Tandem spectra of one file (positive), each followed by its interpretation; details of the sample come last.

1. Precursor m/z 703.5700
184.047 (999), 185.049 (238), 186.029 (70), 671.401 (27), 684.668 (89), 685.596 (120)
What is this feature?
Unknown. Eluted at 987 s.

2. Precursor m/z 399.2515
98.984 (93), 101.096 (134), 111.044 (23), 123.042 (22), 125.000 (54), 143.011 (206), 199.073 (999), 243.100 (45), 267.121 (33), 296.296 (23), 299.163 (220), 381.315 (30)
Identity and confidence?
Level 3: C18H39O7P | [M+H]+ | Tri(butoxyethyl)phosphate or isomer | CCCCOCCOP(=O)(OCCOCCCC)OCCOCCCC. Belongs to Organic acids and derivatives > Organic phosphoric acids and derivatives. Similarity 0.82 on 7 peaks. Eluted at 991 s.
Peaks: 299.163 C12H28O6P+ (C6H12O lost); 243.100 C8H20O6P+ (C10H20O lost); 199.073 C6H16O5P+; 143.011 C2H8O5P+; 125.000 C2H6O4P+; 101.096 C6H13O+; 98.984 H4O4P+

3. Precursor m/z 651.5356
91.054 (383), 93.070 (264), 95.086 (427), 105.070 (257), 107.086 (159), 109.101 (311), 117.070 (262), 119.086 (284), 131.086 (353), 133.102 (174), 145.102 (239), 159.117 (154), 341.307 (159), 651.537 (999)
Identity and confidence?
Ion C43H71O4+, likely [M+H-H2O]+ of C43H72O5; structure open. Likely class: Glycerolipids. Eluted at 998 s.
Peaks: 651.537 C43H71O4+ precursor; 341.307 C21H41O3+; 159.117 C12H15+; 145.102 C11H13+; 133.102 C10H13+; 131.086 C10H11+; 119.086 C9H11+; 117.070 C9H9+; 109.101 C8H13+; 107.086 C8H11+; 105.070 C8H9+; 95.086 C7H11+; 93.070 C7H9+; 91.054 C7H7+

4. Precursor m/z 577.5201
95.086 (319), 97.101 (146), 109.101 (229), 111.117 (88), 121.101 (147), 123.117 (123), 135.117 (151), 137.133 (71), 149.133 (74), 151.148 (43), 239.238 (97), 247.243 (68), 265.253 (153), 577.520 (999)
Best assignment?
Ion formula C37H69O4+; adduct and structure open. Likely class: Glycerolipids. Eluted at 1007 s.
Peaks: 577.520 C37H69O4+ precursor; 265.253 C18H33O+; 247.243 C18H31+; 239.238 C16H31O+; 151.148 C11H19+; 149.133 C11H17+; 137.133 C10H17+; 135.117 C10H15+; 123.117 C9H15+; 121.101 C9H13+; 111.117 C8H15+; 109.101 C8H13+; 97.101 C7H13+; 95.086 C7H11+

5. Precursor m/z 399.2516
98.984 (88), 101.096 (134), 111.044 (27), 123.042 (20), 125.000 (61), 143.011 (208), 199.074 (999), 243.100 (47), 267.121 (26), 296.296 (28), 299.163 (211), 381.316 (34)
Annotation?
[M+H]+ of C18H39O7P. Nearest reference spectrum Tri(butoxyethyl)phosphate, CCCCOCCOP(=O)(OCCOCCCC)OCCOCCCC; the fit is partial, so an isomer is as likely. Compound class: Organic acids and derivatives / Organic phosphoric acids and derivatives. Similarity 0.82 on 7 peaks. Eluted at 1009 s.
Peaks: 299.163 C12H28O6P+ (C6H12O lost); 243.100 C8H20O6P+ (C10H20O lost); 199.074 C6H16O5P+; 143.011 C2H8O5P+; 125.000 C2H6O4P+; 101.096 C6H13O+; 98.984 H4O4P+

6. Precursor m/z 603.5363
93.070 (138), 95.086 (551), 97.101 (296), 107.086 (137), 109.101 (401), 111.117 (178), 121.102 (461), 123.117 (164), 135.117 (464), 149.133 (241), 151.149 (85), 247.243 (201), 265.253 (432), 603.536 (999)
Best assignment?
Ion C39H71O4+, likely [M+H-H2O]+ of C39H72O5; structure open. Likely class: Glycerolipids. Eluted at 1016 s.
Peaks: 603.536 C39H71O4+ precursor; 265.253 C18H33O+; 247.243 C18H31+; 151.149 C11H19+; 149.133 C11H17+; 135.117 C10H15+; 123.117 C9H15+; 121.102 C9H13+; 111.117 C8H15+; 109.101 C8H13+; 107.086 C8H11+; 97.101 C7H13+; 95.086 C7H11+; 93.070 C7H9+

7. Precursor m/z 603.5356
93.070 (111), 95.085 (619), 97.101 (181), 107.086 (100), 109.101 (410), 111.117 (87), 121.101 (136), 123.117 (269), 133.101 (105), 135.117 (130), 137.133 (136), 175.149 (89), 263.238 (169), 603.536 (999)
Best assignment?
Ion C39H71O4+, likely [M+H-H2O]+ of C39H72O5; structure open. Likely class: Glycerolipids. Eluted at 1030 s.
Peaks: 603.536 C39H71O4+ precursor; 263.238 C18H31O+; 175.149 C13H19+; 137.133 C10H17+; 135.117 C10H15+; 133.101 C10H13+; 123.117 C9H15+; 121.101 C9H13+; 111.117 C8H15+; 109.101 C8H13+; 107.086 C8H11+; 97.101 C7H13+; 95.085 C7H11+; 93.070 C7H9+

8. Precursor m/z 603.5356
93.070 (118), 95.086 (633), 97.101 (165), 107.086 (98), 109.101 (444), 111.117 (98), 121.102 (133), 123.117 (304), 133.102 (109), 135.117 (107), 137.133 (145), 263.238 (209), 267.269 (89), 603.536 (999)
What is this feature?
Ion C39H71O4+, likely [M+H-H2O]+ of C39H72O5; structure open. Likely class: Glycerolipids. Eluted at 1038 s.
Peaks: 603.536 C39H71O4+ precursor; 267.269 C18H35O+; 263.238 C18H31O+; 137.133 C10H17+; 135.117 C10H15+; 133.102 C10H13+; 123.117 C9H15+; 121.102 C9H13+; 111.117 C8H15+; 109.101 C8H13+; 107.086 C8H11+; 97.101 C7H13+; 95.086 C7H11+; 93.070 C7H9+

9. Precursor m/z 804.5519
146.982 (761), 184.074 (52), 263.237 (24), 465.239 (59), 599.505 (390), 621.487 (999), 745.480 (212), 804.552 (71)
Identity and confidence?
Ion C44H80NNaO8P+, likely [M+Na]+ of C44H80NO8P; structure open. Likely class: Glycerophospholipids. Eluted at 1062 s.
Peaks: 804.552 C44H80NNaO8P+ precursor; 745.480 C41H71NaO8P+ (C3H9N lost); 146.982 C2H5NaO4P+

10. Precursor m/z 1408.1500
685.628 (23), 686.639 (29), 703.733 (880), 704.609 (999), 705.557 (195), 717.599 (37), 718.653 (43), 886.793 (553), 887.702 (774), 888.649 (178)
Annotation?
Unassigned. Eluted at 1093 s.

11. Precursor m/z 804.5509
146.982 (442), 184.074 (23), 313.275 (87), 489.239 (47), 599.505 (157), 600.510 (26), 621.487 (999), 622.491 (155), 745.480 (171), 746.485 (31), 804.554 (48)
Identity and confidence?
Ion C44H80NNaO8P+, likely [M+Na]+ of C44H80NO8P; structure open. Likely class: Glycerophospholipids. Eluted at 1117 s.
Peaks: 804.554 C44H80NNaO8P+ precursor; 745.480 C41H71NaO8P+ (C3H9N lost); 489.239 C25H39NaO6P+; 313.275 C19H37O3+; 146.982 C2H5NaO4P+

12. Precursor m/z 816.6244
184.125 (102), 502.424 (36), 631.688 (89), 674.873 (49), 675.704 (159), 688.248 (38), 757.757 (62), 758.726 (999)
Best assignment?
Unknown. Eluted at 1133 s.

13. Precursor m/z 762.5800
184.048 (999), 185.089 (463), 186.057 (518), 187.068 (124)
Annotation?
Unassigned. Eluted at 1135 s.

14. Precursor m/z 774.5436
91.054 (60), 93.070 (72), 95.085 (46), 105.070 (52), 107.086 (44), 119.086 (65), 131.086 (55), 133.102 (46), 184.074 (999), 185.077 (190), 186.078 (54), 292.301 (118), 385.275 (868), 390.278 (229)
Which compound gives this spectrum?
Ion formula C45H77NO7P+; adduct and structure open. Likely class: Glycerophospholipids. Eluted at 1188 s.
Peaks: 385.275 C25H37O3+; 292.301 C20H38N+; 184.074 C5H15NO4P+; 133.102 C10H13+; 131.086 C10H11+; 119.086 C9H11+; 107.086 C8H11+; 105.070 C8H9+; 95.085 C7H11+; 93.070 C7H9+; 91.054 C7H7+

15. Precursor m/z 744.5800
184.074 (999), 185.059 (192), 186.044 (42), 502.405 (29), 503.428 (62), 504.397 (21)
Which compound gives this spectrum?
Not annotated. Eluted at 1194 s.

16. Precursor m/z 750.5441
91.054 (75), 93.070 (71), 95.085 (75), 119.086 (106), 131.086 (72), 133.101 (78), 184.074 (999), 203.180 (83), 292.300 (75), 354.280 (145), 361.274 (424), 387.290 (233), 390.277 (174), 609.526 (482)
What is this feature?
Ion formula C43H77NO7P+; adduct and structure open. Likely class: Glycerophospholipids. Eluted at 1199 s.
Peaks: 609.526 C41H69O3+ (C2H8NO4P lost); 390.277 C20H41NO4P+; 387.290 C25H39O3+; 361.274 C23H37O3+; 354.280 C24H36NO+; 292.300 C20H38N+; 203.180 C15H23+; 184.074 C5H15NO4P+; 133.101 C10H13+; 131.086 C10H11+; 119.086 C9H11+; 95.085 C7H11+; 93.070 C7H9+; 91.054 C7H7+

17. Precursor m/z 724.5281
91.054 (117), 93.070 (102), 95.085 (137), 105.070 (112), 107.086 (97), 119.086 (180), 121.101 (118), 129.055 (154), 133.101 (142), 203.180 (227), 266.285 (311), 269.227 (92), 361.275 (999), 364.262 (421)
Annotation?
Ion formula C41H75NO7P+; adduct and structure open. Likely class: Glycerophospholipids. Eluted at 1216 s.
Peaks: 361.275 C23H37O3+; 269.227 C20H29+; 266.285 C18H36N+; 203.180 C15H23+; 133.101 C10H13+; 129.055 C6H9O3+; 121.101 C9H13+; 119.086 C9H11+; 107.086 C8H11+; 105.070 C8H9+; 95.085 C7H11+; 93.070 C7H9+; 91.054 C7H7+

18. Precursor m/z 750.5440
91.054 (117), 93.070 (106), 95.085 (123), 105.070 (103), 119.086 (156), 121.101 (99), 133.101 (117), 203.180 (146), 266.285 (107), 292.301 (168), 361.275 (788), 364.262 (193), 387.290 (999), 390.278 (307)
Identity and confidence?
Ion formula C43H77NO7P+; adduct and structure open. Likely class: Glycerophospholipids. Eluted at 1216 s.
Peaks: 387.290 C25H39O3+; 361.275 C23H37O3+; 292.301 C20H38N+; 266.285 C18H36N+; 203.180 C15H23+; 133.101 C10H13+; 121.101 C9H13+; 119.086 C9H11+; 105.070 C8H9+; 95.085 C7H11+; 93.070 C7H9+; 91.054 C7H7+

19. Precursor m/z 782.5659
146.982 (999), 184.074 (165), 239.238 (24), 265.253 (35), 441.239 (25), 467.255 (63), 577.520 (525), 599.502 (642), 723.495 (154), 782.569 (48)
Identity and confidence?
Lipid PC 34:1 (C42H82NO8P, [M+Na]+); chains and positions are not fixed. Eluted at 1228 s.
Peaks: 782.569 C42H82NNaO8P+ precursor; 723.495 C39H73NaO8P+ (C3H9N lost); 467.255 C23H41NaO6P+; 146.982 C2H5NaO4P+

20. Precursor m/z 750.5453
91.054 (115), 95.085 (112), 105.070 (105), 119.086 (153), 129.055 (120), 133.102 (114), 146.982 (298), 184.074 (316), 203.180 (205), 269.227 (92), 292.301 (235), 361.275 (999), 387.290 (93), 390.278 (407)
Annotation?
Ion C43H77NO7P+, likely [M+H]+ of C43H76NO7P; structure open. Likely class: Glycerophospholipids. Eluted at 1230 s.
Peaks: 387.290 C25H39O3+; 361.275 C23H37O3+; 292.301 C20H38N+; 269.227 C20H29+; 203.180 C15H23+; 184.074 C5H15NO4P+; 133.102 C10H13+; 129.055 C6H9O3+; 119.086 C9H11+; 105.070 C8H9+; 95.085 C7H11+; 91.054 C7H7+

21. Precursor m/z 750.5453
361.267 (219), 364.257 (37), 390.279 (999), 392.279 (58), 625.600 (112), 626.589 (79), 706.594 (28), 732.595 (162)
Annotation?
Ion formula C43H77NO7P+; adduct and structure open. Likely class: Glycerophospholipids. Eluted at 1230 s.
Peaks: 626.589 C42H76NO2+ (CHO5P lost); 392.279 C23H38NO4+

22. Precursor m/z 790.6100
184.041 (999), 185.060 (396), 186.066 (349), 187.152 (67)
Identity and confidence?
No confident match or formula. Eluted at 1251 s.

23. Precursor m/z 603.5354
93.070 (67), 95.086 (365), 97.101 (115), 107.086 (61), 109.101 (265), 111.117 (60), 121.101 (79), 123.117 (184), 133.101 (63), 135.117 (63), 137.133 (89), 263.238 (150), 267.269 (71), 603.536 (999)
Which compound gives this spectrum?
Ion C39H71O4+, likely [M+H-H2O]+ of C39H72O5; structure open. Likely class: Glycerolipids. Eluted at 1273 s.
Peaks: 603.536 C39H71O4+ precursor; 267.269 C18H35O+; 263.238 C18H31O+; 137.133 C10H17+; 135.117 C10H15+; 133.101 C10H13+; 123.117 C9H15+; 121.101 C9H13+; 111.117 C8H15+; 109.101 C8H13+; 107.086 C8H11+; 97.101 C7H13+; 95.086 C7H11+; 93.070 C7H9+

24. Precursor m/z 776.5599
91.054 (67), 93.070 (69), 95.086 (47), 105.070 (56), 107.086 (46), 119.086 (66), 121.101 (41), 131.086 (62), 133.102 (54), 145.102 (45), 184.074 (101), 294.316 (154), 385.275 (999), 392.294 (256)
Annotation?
Ion formula C45H79NO7P+; adduct and structure open. Likely class: Glycerophospholipids. Eluted at 1287 s.
Peaks: 385.275 C25H37O3+; 294.316 C20H40N+; 184.074 C5H15NO4P+; 145.102 C11H13+; 133.102 C10H13+; 131.086 C10H11+; 121.101 C9H13+; 119.086 C9H11+; 107.086 C8H11+; 105.070 C8H9+; 95.086 C7H11+; 93.070 C7H9+; 91.054 C7H7+

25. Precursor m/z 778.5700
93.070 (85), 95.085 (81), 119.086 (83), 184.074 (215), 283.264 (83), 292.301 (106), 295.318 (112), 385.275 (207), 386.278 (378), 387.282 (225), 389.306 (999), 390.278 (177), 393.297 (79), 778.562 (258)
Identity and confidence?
Ion formula C45H81NO7P+; adduct and structure open. Likely class: Glycerophospholipids. Eluted at 1294 s.
Peaks: 389.306 C25H41O3+; 385.275 C25H37O3+; 292.301 C20H38N+; 283.264 C18H35O2+; 184.074 C5H15NO4P+; 119.086 C9H11+; 95.085 C7H11+; 93.070 C7H9+

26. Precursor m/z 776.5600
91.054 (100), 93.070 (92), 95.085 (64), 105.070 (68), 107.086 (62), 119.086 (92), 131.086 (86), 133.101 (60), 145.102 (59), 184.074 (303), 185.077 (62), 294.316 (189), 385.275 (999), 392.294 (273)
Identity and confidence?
Ion formula C45H79NO7P+; adduct and structure open. Likely class: Glycerophospholipids. Eluted at 1296 s.
Peaks: 385.275 C25H37O3+; 294.316 C20H40N+; 184.074 C5H15NO4P+; 145.102 C11H13+; 133.101 C10H13+; 131.086 C10H11+; 119.086 C9H11+; 107.086 C8H11+; 105.070 C8H9+; 95.085 C7H11+; 93.070 C7H9+; 91.054 C7H7+

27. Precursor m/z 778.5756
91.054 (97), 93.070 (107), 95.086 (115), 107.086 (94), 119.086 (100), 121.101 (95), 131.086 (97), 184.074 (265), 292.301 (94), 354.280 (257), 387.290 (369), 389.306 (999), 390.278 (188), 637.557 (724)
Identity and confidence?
Ion formula C45H81NO7P+; adduct and structure open. Likely class: Glycerophospholipids. Eluted at 1303 s.
Peaks: 637.557 C43H73O3+ (C2H8NO4P lost); 389.306 C25H41O3+; 387.290 C25H39O3+; 354.280 C24H36NO+; 292.301 C20H38N+; 184.074 C5H15NO4P+; 131.086 C10H11+; 121.101 C9H13+; 119.086 C9H11+; 107.086 C8H11+; 95.086 C7H11+; 93.070 C7H9+; 91.054 C7H7+

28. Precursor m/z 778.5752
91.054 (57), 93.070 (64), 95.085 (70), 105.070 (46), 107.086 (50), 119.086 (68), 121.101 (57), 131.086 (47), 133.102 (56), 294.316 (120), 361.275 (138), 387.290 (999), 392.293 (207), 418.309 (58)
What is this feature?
Ion formula C45H81NO7P+; adduct and structure open. Likely class: Glycerophospholipids. Eluted at 1314 s.
Peaks: 387.290 C25H39O3+; 361.275 C23H37O3+; 294.316 C20H40N+; 133.102 C10H13+; 131.086 C10H11+; 121.101 C9H13+; 119.086 C9H11+; 107.086 C8H11+; 105.070 C8H9+; 95.085 C7H11+; 93.070 C7H9+; 91.054 C7H7+

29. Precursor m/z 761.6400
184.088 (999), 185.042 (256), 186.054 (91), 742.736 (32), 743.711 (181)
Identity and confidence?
Unassigned. Eluted at 1319 s.

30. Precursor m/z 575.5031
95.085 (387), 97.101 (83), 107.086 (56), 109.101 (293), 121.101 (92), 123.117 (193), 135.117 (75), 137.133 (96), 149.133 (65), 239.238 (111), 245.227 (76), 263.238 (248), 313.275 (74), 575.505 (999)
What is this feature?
Ion C37H67O4+, likely [M+H-H2O]+ of C37H68O5; structure open. Likely class: Glycerolipids. Eluted at 1342 s.
Peaks: 575.505 C37H67O4+ precursor; 313.275 C19H37O3+; 263.238 C18H31O+; 245.227 C18H29+; 239.238 C16H31O+; 149.133 C11H17+; 137.133 C10H17+; 135.117 C10H15+; 123.117 C9H15+; 121.101 C9H13+; 109.101 C8H13+; 107.086 C8H11+; 97.101 C7H13+; 95.085 C7H11+

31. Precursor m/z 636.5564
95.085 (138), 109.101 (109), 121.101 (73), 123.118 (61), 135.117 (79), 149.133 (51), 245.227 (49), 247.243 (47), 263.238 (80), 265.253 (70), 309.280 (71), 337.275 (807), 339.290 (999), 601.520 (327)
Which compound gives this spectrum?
Level 3: DG 18:1_18:2 | C39H70O5 | [M+NH4]+. Eluted at 1347 s.
Peaks: 601.520 C39H69O4+ (H2O + NH3 lost); 339.290 C21H39O3+; 337.275 C21H37O3+; 309.280 C20H37O2+; 265.253 C18H33O+; 263.238 C18H31O+; 247.243 C18H31+; 245.227 C18H29+; 149.133 C11H17+; 135.117 C10H15+; 123.118 C9H15+; 121.101 C9H13+; 109.101 C8H13+; 95.085 C7H11+

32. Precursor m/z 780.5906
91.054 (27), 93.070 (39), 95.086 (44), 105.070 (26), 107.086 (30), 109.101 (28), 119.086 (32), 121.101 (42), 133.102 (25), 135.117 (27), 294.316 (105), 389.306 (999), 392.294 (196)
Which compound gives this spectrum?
Ion formula C45H83NO7P+; adduct and structure open. Likely class: Glycerophospholipids. Eluted at 1363 s.
Peaks: 389.306 C25H41O3+; 294.316 C20H40N+; 121.101 C9H13+; 95.086 C7H11+

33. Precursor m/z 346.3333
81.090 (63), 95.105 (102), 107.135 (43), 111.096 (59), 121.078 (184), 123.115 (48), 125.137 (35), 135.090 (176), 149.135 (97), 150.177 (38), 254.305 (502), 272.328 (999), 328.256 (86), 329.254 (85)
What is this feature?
Unassigned. Eluted at 1365 s.

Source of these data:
MS platform: LTQ Velos ETD
Run type: pooled QC
Method: LC-MS/MS lipidomics, positive mode
Data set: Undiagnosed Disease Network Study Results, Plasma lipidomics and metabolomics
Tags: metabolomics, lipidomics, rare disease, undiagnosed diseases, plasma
